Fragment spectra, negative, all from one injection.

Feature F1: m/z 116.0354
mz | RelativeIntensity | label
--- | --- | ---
41.999 | 9726 | CNO- (loss of C3H6O2)
72.046 | 8935 | C3H6NO- (loss of CO2)
73.030 | 3557 | C3H5O2- (loss of HNCO)
74.025 | 2408 | C2H4NO2- (loss of C2H2O)
98.025 | 9999 | C4H4NO2- (loss of H2O)
116.035 | 6845 | C4H6NO3- precursor
What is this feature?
Composition C4H6NO3-; not identified further. (p = 1.00). tR 7.9 min. Collision energy 77.

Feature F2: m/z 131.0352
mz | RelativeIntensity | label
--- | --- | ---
61.989 | 588 | 
87.045 | 9999 | C4H7O2- (loss of CO2)
113.025 | 747 | C5H5O3- (loss of H2O)
115.928 | 381 | 
131.035 | 3039 | C5H7O4- precursor
Which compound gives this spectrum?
Likely formula C5H8O4 ([M-H]-, ion C5H7O4-). Likely class: Fatty Acyls. (p = 0.99). tR 11.0 min. Collision energy 77.
Structure candidates for C5H8O4 [M-H]-, most likely first: Glutaric acid, O=C(O)CCCC(=O)O (0.40); Methylsuccinic acid, CC(CC(=O)O)C(=O)O (0.15); something else (0.45)

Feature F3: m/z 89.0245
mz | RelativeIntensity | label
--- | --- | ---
40.049 | 1705 | 
41.003 | 1832 | C2HO- (loss of CH4O2)
43.019 | 4738 | C2H3O- (loss of CH2O2)
89.025 | 9999 | C3H5O3- precursor
What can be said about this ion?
Composition C3H5O3-; not identified further. (p = 1.00). tR 2.7 min. Collision energy 77.

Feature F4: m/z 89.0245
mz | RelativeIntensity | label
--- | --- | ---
43.019 | 5898 | C2H3O- (loss of CH2O2)
45.038 | 2529 | 
54.053 | 2488 | 
89.025 | 9999 | C3H5O3- precursor
What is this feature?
Composition C3H5O3-; not identified further. (p = 1.00). tR 3.6 min. Collision energy 77.

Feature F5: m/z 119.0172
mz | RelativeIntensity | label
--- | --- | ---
59.968 | 852 | 
60.975 | 1512 | CHOS- (loss of C3H6O)
76.970 | 6210 | CHO2S- (loss of C3H6)
95.073 | 502 | 
101.006 | 510 | C4H5OS- (loss of H2O)
119.017 | 9999 | C4H7O2S- precursor
What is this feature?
Ion formula probably C4H7O2S-. Likely class: Sulfonyls. (p = 0.51). tR 3.7 min. Collision energy 77.

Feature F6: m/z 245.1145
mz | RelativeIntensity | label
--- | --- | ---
61.989 | 1095 | 
71.014 | 934 | C3H3O2-
71.083 | 680 | 
88.041 | 2178 | C3H6NO2-
115.004 | 2325 | C4H3O4-
118.027 | 858 | 
129.104 | 9999 | C6H13N2O-
130.088 | 2472 | C6H12NO2-
157.136 | 1234 | C8H17N2O- (loss of C2O4)
160.083 | 3962 | 
201.124 | 4638 | C9H17N2O3- (loss of CO2)
227.105 | 984 | C10H15N2O4- (loss of H2O)
245.115 | 3808 | C10H17N2O5- precursor
Annotation?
Composition C10H17N2O5-; not identified further. Likely class: Carboxylic acids and derivatives. (p = 1.00). tR 10.9 min. Collision energy 77.

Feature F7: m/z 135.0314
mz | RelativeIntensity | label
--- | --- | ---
65.015 | 991 | C3HN2- (loss of C2H2N2O)
66.010 | 568 | 
92.026 | 4633 | C4H2N3- (loss of HNCO)
135.032 | 9999 | C5H3N4O- precursor
Which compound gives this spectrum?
Composition C5H3N4O-; not identified further. Likely class: Imidazopyrimidines. (p = 1.00). tR 2.8 min. Collision energy 77.

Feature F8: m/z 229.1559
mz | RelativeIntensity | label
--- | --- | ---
116.072 | 2939 | C5H10NO2-
130.088 | 2450 | C6H12NO2- (loss of C5H9NO)
137.029 | 1064 | 
142.882 | 1128 | 
185.166 | 7031 | C10H21N2O- (loss of CO2)
221.203 | 1146 | 
229.156 | 9999 | C11H21N2O3- precursor
Which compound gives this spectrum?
Likely formula C11H22N2O3 ([M-H]-, ion C11H21N2O3-). Likely class: Carboxylic acids and derivatives. (p = 0.98). tR 3.0 min. Collision energy 77.
Structure candidates for C11H22N2O3 [M-H]-, most likely first: Valylleucine, CC(C)CC(NC(=O)C(N)C(C)C)C(=O)O (0.24); ValylIsoleucine, CCC(C)C(NC(=O)C(N)C(C)C)C(=O)O (0.15); Leucylvaline, CC(C)CC(N)C(=O)NC(C(=O)O)C(C)C (0.03); something else (0.58)

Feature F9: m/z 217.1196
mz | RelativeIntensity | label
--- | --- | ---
59.014 | 9999 | C2H3O2-
174.993 | 2863 | 
187.109 | 311 | 
Which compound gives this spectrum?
Composition C9H17N2O4-; not identified further. (p = 0.99). tR 6.1 min. Collision energy 77.

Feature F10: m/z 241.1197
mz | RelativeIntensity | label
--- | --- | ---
58.030 | 433 | C2H4NO-
82.030 | 1913 | C4H4NO-
112.041 | 960 | C5H6NO2-
127.052 | 541 | C5H7N2O2-
130.087 | 577 | C6H12NO2-
141.103 | 1431 | C7H13N2O-
197.107 | 329 | 
197.130 | 9999 | C10H17N2O2- (loss of CO2)
241.119 | 5766 | C11H17N2O4- precursor
What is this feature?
Likely formula C11H18N2O4 ([M-H]-, ion C11H17N2O4-). Likely class: Carboxylic acids and derivatives. (p = 0.99). tR 3.8 min. Collision energy 77.
Structure candidates for C11H18N2O4 [M-H]-, most likely first: Pyroglutamylleucine, CC(C)CC(NC(=O)C1CCC(=O)N1)C(=O)O (0.41); PyroglutamylIsoleucine, CCC(C)C(NC(=O)C1CCC(=O)N1)C(=O)O (0.28); 2-[(5-oxopyrrolidine-2-carbonyl)amino]hexanoic acid, CCCCC(NC(=O)C1CCC(=O)N1)C(=O)O (0.05); something else (0.26)

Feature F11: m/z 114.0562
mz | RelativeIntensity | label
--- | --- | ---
68.051 | 101 | C4H6N- (loss of CH2O2)
86.025 | 51 | C3H4NO2- (loss of C2H4)
114.056 | 9999 | C5H8NO2- precursor
What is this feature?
Composition C5H8NO2-; not identified further. Likely class: Carboxylic acids and derivatives. (p = 1.00). tR 7.2 min. Collision energy 77.

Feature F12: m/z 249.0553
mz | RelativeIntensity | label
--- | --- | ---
120.013 | 1420 | C3H6NO2S-
127.088 | 1658 | C6H11N2O-
128.036 | 9999 | C5H6NO3-
171.078 | 4455 | C7H11N2O3- (loss of CH2O2S)
Identity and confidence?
Best structure, with high confidence: gamma-Glutamylcysteine, NC(CCC(=O)NC(CS)C(=O)O)C(=O)O (C8H14N2O5S, [M-H]-). Likely class: Carboxylic acids and derivatives. (p = 0.92). tR 11.0 min. Collision energy 77.
Structure candidates for C8H14N2O5S [M-H]-, most likely first: gamma-Glutamylcysteine, NC(CCC(=O)NC(CS)C(=O)O)C(=O)O (0.92); something else (0.08)

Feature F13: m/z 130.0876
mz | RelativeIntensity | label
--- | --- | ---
44.998 | 56 | CHO2- (loss of C5H11N)
82.067 | 66 | C5H8N- (loss of CH4O2)
84.082 | 88 | C5H10N- (loss of CH2O2)
130.088 | 9999 | C6H12NO2- precursor
Identity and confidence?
Composition C6H12NO2-; not identified further. (p = 1.00). tR 5.2 min. Collision energy 77.

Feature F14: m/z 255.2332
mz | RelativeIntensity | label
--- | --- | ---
59.014 | 9999 | C2H3O2-
255.233 | 1410 | C16H31O2- precursor
Which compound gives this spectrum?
Likely formula C16H32O2 ([M-H]-, ion C16H31O2-). Likely class: Fatty Acyls. (p = 0.94). tR 8.1 min. Collision energy 77.
Structure candidates for C16H32O2 [M-H]-, most likely first: Palmitic acid, CCCCCCCCCCCCCCCC(=O)O (0.30); Tetradecyl acetate, CCCCCCCCCCCCCCOC(C)=O (0.07); something else (0.63)

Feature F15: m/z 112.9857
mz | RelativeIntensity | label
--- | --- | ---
42.071 | 1053 | 
54.007 | 1014 | 
62.999 | 1114 | 
68.996 | 9999 | CF3- (loss of CO2)
What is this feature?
Likely formula C2HF3O2 ([M-H]-, ion C2F3O2-). Likely class: Carboxylic acids and derivatives. (p = 0.94). tR 8.5 min. Collision energy 77.
Structure candidates for C2HF3O2 [M-H]-, most likely first: Trifluoroacetic acid, O=C(O)C(F)(F)F (0.49); 2,2-difluoro-2-hydroxyacetyl fluoride, O=C(F)C(O)(F)F (0.11); 3,3,4-trifluorodioxetane, FC1OOC1(F)F (0.05); something else (0.35)

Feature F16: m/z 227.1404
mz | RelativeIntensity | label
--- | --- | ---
61.989 | 2628 | 
63.897 | 1579 | 
111.859 | 2109 | 
183.151 | 2353 | C10H19N2O- (loss of CO2)
227.140 | 9999 | C11H19N2O3- precursor
Best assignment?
Composition C11H19N2O3-; not identified further. (p = 0.96). tR 5.7 min. Collision energy 77.

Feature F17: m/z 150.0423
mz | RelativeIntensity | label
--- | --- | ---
41.015 | 417 | 
65.999 | 312 | 
66.010 | 2131 | 
107.037 | 879 | C4H3N4- (loss of HNCO)
108.021 | 1743 | C4H2N3O- (loss of CH2N2)
126.031 | 709 | 
133.016 | 9999 | 
150.042 | 6249 | C5H4N5O- precursor
Which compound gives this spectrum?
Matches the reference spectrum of guanine. Formula C5H5N5O, ion [M-H]-, structure Nc1nc(=O)c2[nH]cnc2[nH]1. Belongs to Imidazopyrimidines. tR 4.9 min. Collision energy 77.

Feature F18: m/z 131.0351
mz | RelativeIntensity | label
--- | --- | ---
55.019 | 3984 | C3H3O- (loss of C2H4O3)
85.066 | 792 | 
99.009 | 9999 | C4H3O3- (loss of CH4O)
131.037 | 816 | 
Identity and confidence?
Composition C5H7O4-; not identified further. (p = 1.00). tR 3.3 min. Collision energy 77.

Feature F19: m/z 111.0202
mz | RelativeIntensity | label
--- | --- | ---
41.999 | 9999 | CNO- (loss of C3H3NO)
51.048 | 1479 | 
52.961 | 1180 | 
79.055 | 1415 | 
111.020 | 6928 | C4H3N2O2- precursor
Which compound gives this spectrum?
Composition C4H3N2O2-; not identified further. (p = 1.00). tR 5.4 min. Collision energy 77.

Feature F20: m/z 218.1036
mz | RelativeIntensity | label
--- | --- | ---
59.014 | 892 | C2H3O2- acetate or sugar cross-ring ion
71.014 | 1579 | C3H3O2-
71.050 | 2135 | C4H7O-
88.041 | 9999 | C3H6NO2-
99.045 | 443 | C5H7O2-
116.072 | 414 | C5H10NO2-
146.083 | 7782 | C6H12NO3- (loss of C3H4O2)
175.995 | 348 | 
218.103 | 1882 | C9H16NO5- precursor
Which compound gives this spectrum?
[M-H]-, C9H17NO5, C(CNC(=O)C(O)C(C)(C)CO)C(=O)O, pantothenic acid [level 2]. Compound class: Organic oxygen compounds > Organooxygen compounds. tR 6.3 min. Collision energy 77.

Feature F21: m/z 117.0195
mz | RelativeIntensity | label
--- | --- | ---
65.058 | 1157 | 
73.030 | 9999 | C3H5O2- (loss of CO2)
99.926 | 4140 | 
117.020 | 4222 | C4H5O4- precursor
Best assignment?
Composition C4H5O4-; not identified further. (p = 1.00). tR 8.8 min. Collision energy 77.

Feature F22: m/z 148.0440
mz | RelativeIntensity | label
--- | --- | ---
46.996 | 9999 | CH3S-
Annotation?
Best structure, with high confidence: Methionine, CSCCC(N)C(=O)O (C5H11NO2S, [M-H]-). Likely class: Carboxylic acids and derivatives. (p = 0.90). tR 6.3 min. Collision energy 77.
Structure candidates for C5H11NO2S [M-H]-, most likely first: Methionine, CSCCC(N)C(=O)O (0.90); something else (0.10)

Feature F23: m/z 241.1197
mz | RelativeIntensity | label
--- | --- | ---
54.074 | 1966 | 
58.023 | 1909 | 
82.030 | 3589 | C4H4NO-
97.962 | 1946 | 
130.088 | 2007 | C6H12NO2-
141.104 | 2450 | C7H13N2O-
197.130 | 9999 | C10H17N2O2- (loss of CO2)
233.221 | 1810 | 
234.913 | 2002 | 
241.119 | 3581 | C11H17N2O4- precursor
Best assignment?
Likely formula C11H18N2O4 ([M-H]-, ion C11H17N2O4-). Likely class: Carboxylic acids and derivatives. (p = 0.94). tR 2.9 min. Collision energy 77.
Structure candidates for C11H18N2O4 [M-H]-, most likely first: Pyroglutamylleucine, CC(C)CC(NC(=O)C1CCC(=O)N1)C(=O)O (0.32); PyroglutamylIsoleucine, CCC(C)C(NC(=O)C1CCC(=O)N1)C(=O)O (0.08); something else (0.60)

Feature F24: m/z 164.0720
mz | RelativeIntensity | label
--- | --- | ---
72.009 | 4555 | C2H2NO2- (loss of C7H8)
91.056 | 1072 | C7H7- (loss of C2H3NO2)
103.055 | 2015 | C8H7- (loss of CH3NO2)
147.045 | 9999 | C9H7O2- (loss of NH3)
164.072 | 5952 | C9H10NO2- precursor
Best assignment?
Best structure, with high confidence: Phenylalanine, NC(Cc1ccccc1)C(=O)O (C9H11NO2, [M-H]-). Likely class: Carboxylic acids and derivatives. (p = 0.97). tR 5.0 min. Collision energy 77.
Structure candidates for C9H11NO2 [M-H]-, most likely first: Phenylalanine, NC(Cc1ccccc1)C(=O)O (0.97); something else (0.03)

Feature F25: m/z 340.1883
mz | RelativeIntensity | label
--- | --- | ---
82.030 | 594 | C4H4NO-
109.041 | 406 | C5H5N2O-
112.041 | 448 | C5H6NO2-
116.072 | 9999 | C5H10NO2-
127.052 | 966 | C5H7N2O2-
130.088 | 3750 | C6H12NO2-
136.114 | 323 | 
155.083 | 380 | 
179.120 | 448 | C10H15N2O-
180.103 | 1637 | C10H14NO2-
183.114 | 1075 | C9H15N2O2-
185.166 | 1290 | C10H21N2O-
195.151 | 445 | C11H19N2O-
197.130 | 616 | C10H17N2O2-
209.095 | 1400 | 
223.109 | 3979 | C11H15N2O3-
239.128 | 832 | 
278.186 | 319 | 
296.199 | 3576 | C15H26N3O3- (loss of CO2)
340.188 | 5268 | C16H26N3O5- precursor
Identity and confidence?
Composition C16H26N3O5-; not identified further. (p = 0.99). tR 2.8 min. Collision energy 77.

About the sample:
Organism or sample type: Escherichia coli
Instrument: Thermo Orbitrap Exploris 240
Material: bacterial cell pellet
Time: 2 h
Strain: clinical isolate
Dose: 4x MIC
Project: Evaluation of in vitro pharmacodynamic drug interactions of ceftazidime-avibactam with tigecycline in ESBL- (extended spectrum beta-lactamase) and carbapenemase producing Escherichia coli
